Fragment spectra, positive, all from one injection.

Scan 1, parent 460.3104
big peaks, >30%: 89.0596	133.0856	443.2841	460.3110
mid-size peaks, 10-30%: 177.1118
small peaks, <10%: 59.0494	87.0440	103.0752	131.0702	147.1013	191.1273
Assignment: C20H46NO10+; most likely C20H42O10 as [M+NH4]+. No structure assigned. Estimated probability 0.96. Retention time: 209 s.
Fragment ions: m/z 59.0494 C3H7O+; m/z 87.0440 C4H7O2+; m/z 89.0596 C4H9O2+; m/z 103.0752 C5H11O2+; m/z 133.0856 C6H13O3+; m/z 147.1013 C7H15O3+; m/z 177.1118 C8H17O4+; m/z 191.1273 C9H19O4+; m/z 443.2841 C20H43O10+; m/z 460.3110 precursor

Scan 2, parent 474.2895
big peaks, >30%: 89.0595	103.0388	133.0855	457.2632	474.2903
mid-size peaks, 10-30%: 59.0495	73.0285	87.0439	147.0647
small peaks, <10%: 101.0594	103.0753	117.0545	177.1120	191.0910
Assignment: C20H44NO11+; most likely C20H40O11 as [M+NH4]+. No structure assigned. Estimated probability 0.98. Retention time: 215 s.
Candidates for C20H40O11 [M+NH4]+, with the chance of each: 0.16 COCCOCCOCCOCCOCCOCCOCCOCCOCC(=O)OC; 0.06 CCOC(=O)COCCOCCOCCOCCOCCOCCOCCOCCO (in silico); 0.03 COC(=O)CCOCCOCCOCCOCCOCCOCCOCCOCCO; 0.75 not listed
Fragment ions: m/z 59.0495 C3H7O+; m/z 73.0285 C3H5O2+; m/z 87.0439 C4H7O2+; m/z 89.0595 C4H9O2+; m/z 101.0594 C5H9O2+; m/z 103.0388 C4H7O3+; m/z 103.0753 C5H11O2+; m/z 117.0545 C5H9O3+; m/z 133.0855 C6H13O3+; m/z 147.0647 C6H11O4+; m/z 177.1120 C8H17O4+; m/z 191.0910 C8H15O5+; m/z 457.2632 C20H41O11+; m/z 474.2903 precursor

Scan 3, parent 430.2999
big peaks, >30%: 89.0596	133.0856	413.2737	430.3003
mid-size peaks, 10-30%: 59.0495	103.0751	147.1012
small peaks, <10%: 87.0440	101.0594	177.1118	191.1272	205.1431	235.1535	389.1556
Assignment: C19H44NO9+; most likely C19H40O9 as [M+NH4]+. No structure assigned. Class: Organooxygen compounds. Estimated probability 0.96. Retention time: 219 s.
Fragment ions: m/z 59.0495 C3H7O+; m/z 87.0440 C4H7O2+; m/z 89.0596 C4H9O2+; m/z 101.0594 C5H9O2+; m/z 103.0751 C5H11O2+; m/z 133.0856 C6H13O3+; m/z 147.1012 C7H15O3+; m/z 177.1118 C8H17O4+; m/z 191.1272 C9H19O4+; m/z 205.1431 C10H21O4+; m/z 413.2737 C19H41O9+; m/z 430.3003 precursor

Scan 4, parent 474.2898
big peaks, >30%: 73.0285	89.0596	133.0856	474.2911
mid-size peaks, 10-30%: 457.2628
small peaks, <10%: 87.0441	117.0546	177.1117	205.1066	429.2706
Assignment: C20H44NO11+; most likely C20H40O11 as [M+NH4]+. No structure assigned. Estimated probability 0.89. Retention time: 220 s.
Candidates for C20H40O11 [M+NH4]+, with the chance of each: 0.13 COCCOCCOCCOCCOCCOCCOCCOCCOCCOC=O; 0.87 not listed
Fragment ions: m/z 73.0285 C3H5O2+; m/z 87.0441 C4H7O2+; m/z 89.0596 C4H9O2+; m/z 133.0856 C6H13O3+; m/z 177.1117 C8H17O4+; m/z 205.1066 C9H17O5+; m/z 457.2628 C20H41O11+; m/z 474.2911 precursor

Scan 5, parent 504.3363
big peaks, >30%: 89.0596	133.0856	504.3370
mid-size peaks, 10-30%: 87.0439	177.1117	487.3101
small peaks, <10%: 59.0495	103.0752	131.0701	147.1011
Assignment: C22H50NO11+; most likely C22H46O11 as [M+NH4]+. No structure assigned. Class: Organooxygen compounds. Estimated probability 0.91. Retention time: 220 s.
Candidates for C22H46O11 [M+NH4]+, with the chance of each: 0.57 CCOCCOCCOCCOCCOCCOCCOCCOCCOCCOCCO; 0.03 OCCOCCOCCOCCOCCCCOCCOCCOCCOCCOCCO; 0.40 not listed
Fragment ions: m/z 59.0495 C3H7O+; m/z 87.0439 C4H7O2+; m/z 89.0596 C4H9O2+; m/z 131.0701 C6H11O3+; m/z 133.0856 C6H13O3+; m/z 177.1117 C8H17O4+; m/z 487.3101 C22H47O11+; m/z 504.3370 precursor

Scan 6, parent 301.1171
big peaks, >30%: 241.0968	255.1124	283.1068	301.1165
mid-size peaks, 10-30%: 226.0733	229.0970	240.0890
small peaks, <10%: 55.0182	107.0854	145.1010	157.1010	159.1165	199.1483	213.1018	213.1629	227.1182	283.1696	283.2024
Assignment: C16H17N2O4+; most likely C16H16N2O4 as [M+H]+. No structure assigned. Estimated probability 0.89. Retention time: 221 s.
Candidates for C16H16N2O4 [M+H]+, with the chance of each: 0.16 C=CC1=C(C)C(=CC2=NC(=O)C(CCC(=O)O)=C2C)NC1=O; 0.84 not listed
Fragment ions: m/z 145.1010 C11H13+; m/z 157.1010 C12H13+; m/z 213.1018 C13H13N2O+; m/z 226.0733 C13H10N2O2+•; m/z 227.1182 C14H15N2O+; m/z 229.0970 C13H13N2O2+; m/z 240.0890 C14H12N2O2+•; m/z 241.0968 C14H13N2O2+; m/z 255.1124 C15H15N2O2+; m/z 283.1068 C16H15N2O3+; m/z 301.1165 precursor

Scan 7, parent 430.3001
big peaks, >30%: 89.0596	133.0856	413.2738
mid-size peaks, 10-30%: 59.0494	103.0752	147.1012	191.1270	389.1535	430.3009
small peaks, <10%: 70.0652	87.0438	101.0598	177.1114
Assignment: C19H44NO9+; most likely C19H40O9 as [M+NH4]+. No structure assigned. Class: Organooxygen compounds. Estimated probability 0.95. Retention time: 223 s.
Fragment ions: m/z 59.0494 C3H7O+; m/z 87.0438 C4H7O2+; m/z 89.0596 C4H9O2+; m/z 103.0752 C5H11O2+; m/z 133.0856 C6H13O3+; m/z 147.1012 C7H15O3+; m/z 177.1114 C8H17O4+; m/z 191.1270 C9H19O4+; m/z 413.2738 C19H41O9+; m/z 430.3009 precursor

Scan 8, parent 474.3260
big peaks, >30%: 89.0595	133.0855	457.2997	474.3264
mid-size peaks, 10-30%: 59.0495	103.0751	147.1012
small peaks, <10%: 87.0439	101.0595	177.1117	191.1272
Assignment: C21H48NO10+; most likely C21H44O10 as [M+NH4]+. No structure assigned. Estimated probability 0.97. Retention time: 227 s.
Candidates for C21H44O10 [M+NH4]+, with the chance of each: 0.12 CCOCCOCCOCCOCCOCCOCCOCCOCCOCCOC; 0.88 not listed
Fragment ions: m/z 59.0495 C3H7O+; m/z 87.0439 C4H7O2+; m/z 89.0595 C4H9O2+; m/z 101.0595 C5H9O2+; m/z 103.0751 C5H11O2+; m/z 133.0855 C6H13O3+; m/z 147.1012 C7H15O3+; m/z 177.1117 C8H17O4+; m/z 191.1272 C9H19O4+; m/z 457.2997 C21H45O10+; m/z 474.3264 precursor

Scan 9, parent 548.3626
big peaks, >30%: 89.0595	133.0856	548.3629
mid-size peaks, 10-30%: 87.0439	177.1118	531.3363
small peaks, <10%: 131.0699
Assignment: C24H54NO12+; most likely C24H50O12 as [M+NH4]+. No structure assigned. Estimated probability 0.93. Retention time: 230 s.
Candidates for C24H50O12 [M+NH4]+, with the chance of each: 0.13 CCOCCOCCOCCOCCOCCOCCOCCOCCOCCOCCOCCO (in silico); 0.87 not listed
Fragment ions: m/z 87.0439 C4H7O2+; m/z 89.0595 C4H9O2+; m/z 131.0699 C6H11O3+; m/z 133.0856 C6H13O3+; m/z 177.1118 C8H17O4+; m/z 531.3363 C24H51O12+; m/z 548.3629 precursor

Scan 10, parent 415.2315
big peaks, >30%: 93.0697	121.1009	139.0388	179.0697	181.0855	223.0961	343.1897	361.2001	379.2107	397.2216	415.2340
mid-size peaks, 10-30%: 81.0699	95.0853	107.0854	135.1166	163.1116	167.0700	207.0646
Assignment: The ion is best explained as C21H35O8+. Retention time: 232 s.
Fragment ions: m/z 81.0699 C6H9+; m/z 93.0697 C7H9+; m/z 95.0853 C7H11+; m/z 107.0854 C8H11+; m/z 121.1009 C9H13+; m/z 135.1166 C10H15+; m/z 139.0388 C7H7O3+; m/z 163.1116 C11H15O+; m/z 167.0700 C9H11O3+; m/z 179.0697 C10H11O3+; m/z 181.0855 C10H13O3+; m/z 207.0646 C11H11O4+; m/z 223.0961 C12H15O4+; m/z 343.1897 C21H27O4+; m/z 361.2001 C21H29O5+; m/z 379.2107 C21H31O6+; m/z 397.2216 C21H33O7+; m/z 415.2340 precursor

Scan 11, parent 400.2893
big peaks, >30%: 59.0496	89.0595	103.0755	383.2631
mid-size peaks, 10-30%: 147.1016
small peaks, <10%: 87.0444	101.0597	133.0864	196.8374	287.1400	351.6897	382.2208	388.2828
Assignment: C18H42NO8+; most likely C18H38O8 as [M+NH4]+. No structure assigned. Estimated probability 0.96. Retention time: 235 s.
Fragment ions: m/z 59.0496 C3H7O+; m/z 87.0444 C4H7O2+; m/z 89.0595 C4H9O2+; m/z 101.0597 C5H9O2+; m/z 103.0755 C5H11O2+; m/z 133.0864 C6H13O3+; m/z 147.1016 C7H15O3+; m/z 383.2631 C18H39O8+

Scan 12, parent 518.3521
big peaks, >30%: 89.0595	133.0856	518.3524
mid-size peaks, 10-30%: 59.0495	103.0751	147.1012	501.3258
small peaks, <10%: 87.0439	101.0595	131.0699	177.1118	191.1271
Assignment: C23H52NO11+; most likely C23H48O11 as [M+NH4]+. No structure assigned. Estimated probability 0.96. Retention time: 241 s.
Fragment ions: m/z 59.0495 C3H7O+; m/z 87.0439 C4H7O2+; m/z 89.0595 C4H9O2+; m/z 103.0751 C5H11O2+; m/z 133.0856 C6H13O3+; m/z 147.1012 C7H15O3+; m/z 177.1118 C8H17O4+; m/z 191.1271 C9H19O4+; m/z 501.3258 C23H49O11+; m/z 518.3524 precursor

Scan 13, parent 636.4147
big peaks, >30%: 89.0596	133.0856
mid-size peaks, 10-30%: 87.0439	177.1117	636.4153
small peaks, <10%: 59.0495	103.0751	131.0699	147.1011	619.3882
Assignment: C28H62NO14+; most likely C28H58O14 as [M+NH4]+. No structure assigned. Class: Organooxygen compounds. Estimated probability 0.92. Retention time: 243 s.
Candidates for C28H58O14 [M+NH4]+, with the chance of each: 0.19 CCOCCOCCOCCOCCOCCOCCOCCOCCOCCOCCOCCOCCOCCO; 0.13 OCCOCCOCCOCCOCCOCCOCCCCOCCOCCOCCOCCOCCOCCO (in silico); 0.68 not listed
Fragment ions: m/z 59.0495 C3H7O+; m/z 87.0439 C4H7O2+; m/z 89.0596 C4H9O2+; m/z 131.0699 C6H11O3+; m/z 133.0856 C6H13O3+; m/z 177.1117 C8H17O4+; m/z 619.3882 C28H59O14+; m/z 636.4153 precursor

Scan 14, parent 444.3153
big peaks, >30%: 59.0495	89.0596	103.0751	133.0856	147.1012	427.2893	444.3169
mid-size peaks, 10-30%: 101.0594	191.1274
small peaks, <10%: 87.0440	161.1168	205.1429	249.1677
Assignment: C20H46NO9+; most likely C20H42O9 as [M+NH4]+. No structure assigned. Estimated probability 0.92. Retention time: 244 s.
Fragment ions: m/z 59.0495 C3H7O+; m/z 87.0440 C4H7O2+; m/z 89.0596 C4H9O2+; m/z 101.0594 C5H9O2+; m/z 103.0751 C5H11O2+; m/z 133.0856 C6H13O3+; m/z 147.1012 C7H15O3+; m/z 161.1168 C8H17O3+; m/z 191.1274 C9H19O4+; m/z 205.1429 C10H21O4+; m/z 427.2893 C20H43O9+; m/z 444.3169 precursor

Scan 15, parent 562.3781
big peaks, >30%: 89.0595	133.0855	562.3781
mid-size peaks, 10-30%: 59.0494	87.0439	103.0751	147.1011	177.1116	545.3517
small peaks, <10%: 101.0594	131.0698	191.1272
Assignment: C25H56NO12+; most likely C25H52O12 as [M+NH4]+. No structure assigned. Estimated probability 0.98. Retention time: 248 s.
Candidates for C25H52O12 [M+NH4]+, with the chance of each: 0.06 CC(C)OCCOCCOCCOCCOCCOCCOCCOCCOCCOCCOCCO; 0.05 CCOCCOCCOCCOCCOCCOCCOCCOCCOCCOCCOCCOC; 0.04 CC(COCCOCCOCCOCCOCCO)OCC(C)OCC(C)OCCOCCOCCO (in silico); 0.85 not listed
Fragment ions: m/z 59.0494 C3H7O+; m/z 87.0439 C4H7O2+; m/z 89.0595 C4H9O2+; m/z 101.0594 C5H9O2+; m/z 103.0751 C5H11O2+; m/z 133.0855 C6H13O3+; m/z 147.1011 C7H15O3+; m/z 177.1116 C8H17O4+; m/z 545.3517 C25H53O12+; m/z 562.3781 precursor

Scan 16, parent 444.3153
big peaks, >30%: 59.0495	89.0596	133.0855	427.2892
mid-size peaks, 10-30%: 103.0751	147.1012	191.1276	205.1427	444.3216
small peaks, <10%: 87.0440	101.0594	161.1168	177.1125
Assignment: C20H46NO9+; most likely C20H42O9 as [M+NH4]+. No structure assigned. Estimated probability 0.92. Retention time: 248 s.
Fragment ions: m/z 59.0495 C3H7O+; m/z 87.0440 C4H7O2+; m/z 89.0596 C4H9O2+; m/z 101.0594 C5H9O2+; m/z 103.0751 C5H11O2+; m/z 133.0855 C6H13O3+; m/z 147.1012 C7H15O3+; m/z 161.1168 C8H17O3+; m/z 177.1125 C8H17O4+; m/z 191.1276 C9H19O4+; m/z 205.1427 C10H21O4+; m/z 427.2892 C20H43O9+

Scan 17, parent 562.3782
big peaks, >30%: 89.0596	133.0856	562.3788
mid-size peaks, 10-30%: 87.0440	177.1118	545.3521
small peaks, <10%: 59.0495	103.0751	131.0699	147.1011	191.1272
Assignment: C25H56NO12+; most likely C25H52O12 as [M+NH4]+. No structure assigned. Class: Organooxygen compounds. Estimated probability 0.98. Retention time: 252 s.
Candidates for C25H52O12 [M+NH4]+, with the chance of each: 0.06 CC(C)OCCOCCOCCOCCOCCOCCOCCOCCOCCOCCOCCO; 0.05 CCOCCOCCOCCOCCOCCOCCOCCOCCOCCOCCOCCOC; 0.04 CC(COCCOCCOCCOCCOCCO)OCC(C)OCC(C)OCCOCCOCCO (in silico); 0.85 not listed
Fragment ions: m/z 59.0495 C3H7O+; m/z 87.0440 C4H7O2+; m/z 89.0596 C4H9O2+; m/z 103.0751 C5H11O2+; m/z 133.0856 C6H13O3+; m/z 147.1011 C7H15O3+; m/z 177.1118 C8H17O4+; m/z 545.3521 C25H53O12+; m/z 562.3788 precursor

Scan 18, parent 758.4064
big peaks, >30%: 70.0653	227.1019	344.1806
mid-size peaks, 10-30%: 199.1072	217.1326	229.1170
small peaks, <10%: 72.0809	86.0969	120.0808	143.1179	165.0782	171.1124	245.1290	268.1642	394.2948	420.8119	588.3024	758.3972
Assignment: C37H56N7O10+; most likely C37H55N7O10 as [M+H]+. No structure assigned. Estimated probability 0.98. Retention time: 252 s.
Candidates for C37H55N7O10 [M+H]+, with the chance of each: 0.19 CC(NC(=O)C(N)C(C)C)C(=O)N1CCCC1C(=O)NC(Cc1ccccc1)C(=O)N1CCCC1C(=O)NC(CCC(=O)O)C(=O)NC(C(=O)O)C(C)C (in silico); 0.81 not listed
Fragment ions: m/z 70.0653 C4H8N+; m/z 120.0808 C8H10N+; m/z 171.1124 C8H15N2O2+; m/z 199.1072 C9H15N2O3+; m/z 217.1326 C13H17N2O+; m/z 227.1019 C10H15N2O4+; m/z 229.1170 C10H17N2O4+; m/z 344.1806 C15H26N3O6+

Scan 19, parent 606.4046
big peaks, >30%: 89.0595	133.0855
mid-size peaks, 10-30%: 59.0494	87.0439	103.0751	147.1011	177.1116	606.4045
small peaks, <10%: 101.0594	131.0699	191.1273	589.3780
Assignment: C27H60NO13+; most likely C27H56O13 as [M+NH4]+. No structure assigned. Class: Organooxygen compounds. Estimated probability 0.99. Retention time: 252 s.
Fragment ions: m/z 59.0494 C3H7O+; m/z 87.0439 C4H7O2+; m/z 89.0595 C4H9O2+; m/z 101.0594 C5H9O2+; m/z 103.0751 C5H11O2+; m/z 133.0855 C6H13O3+; m/z 147.1011 C7H15O3+; m/z 177.1116 C8H17O4+; m/z 589.3780 C27H57O13+; m/z 606.4045 precursor

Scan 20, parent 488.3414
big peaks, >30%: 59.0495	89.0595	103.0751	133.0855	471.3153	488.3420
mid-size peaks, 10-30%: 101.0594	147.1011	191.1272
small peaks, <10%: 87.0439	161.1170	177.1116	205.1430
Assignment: C22H50NO10+; most likely C22H46O10 as [M+NH4]+. No structure assigned. Class: Organooxygen compounds. Estimated probability 0.97. Retention time: 253 s.
Candidates for C22H46O10 [M+NH4]+, with the chance of each: 0.28 CCCOCCOCCOCCOCCOCCOCCOCCOCCOCCOC; 0.11 COCCOCCOCCOCCOCCOCCOCCOCCOCCOC(C)C; 0.61 not listed
Fragment ions: m/z 59.0495 C3H7O+; m/z 87.0439 C4H7O2+; m/z 89.0595 C4H9O2+; m/z 101.0594 C5H9O2+; m/z 103.0751 C5H11O2+; m/z 133.0855 C6H13O3+; m/z 147.1011 C7H15O3+; m/z 191.1272 C9H19O4+; m/z 205.1430 C10H21O4+; m/z 471.3153 C22H47O10+; m/z 488.3420 precursor

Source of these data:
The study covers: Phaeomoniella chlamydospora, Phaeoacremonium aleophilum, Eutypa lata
MS platform: Q Exactive
Material: fungal culture extract
Title: Fungal Siderophores
Repository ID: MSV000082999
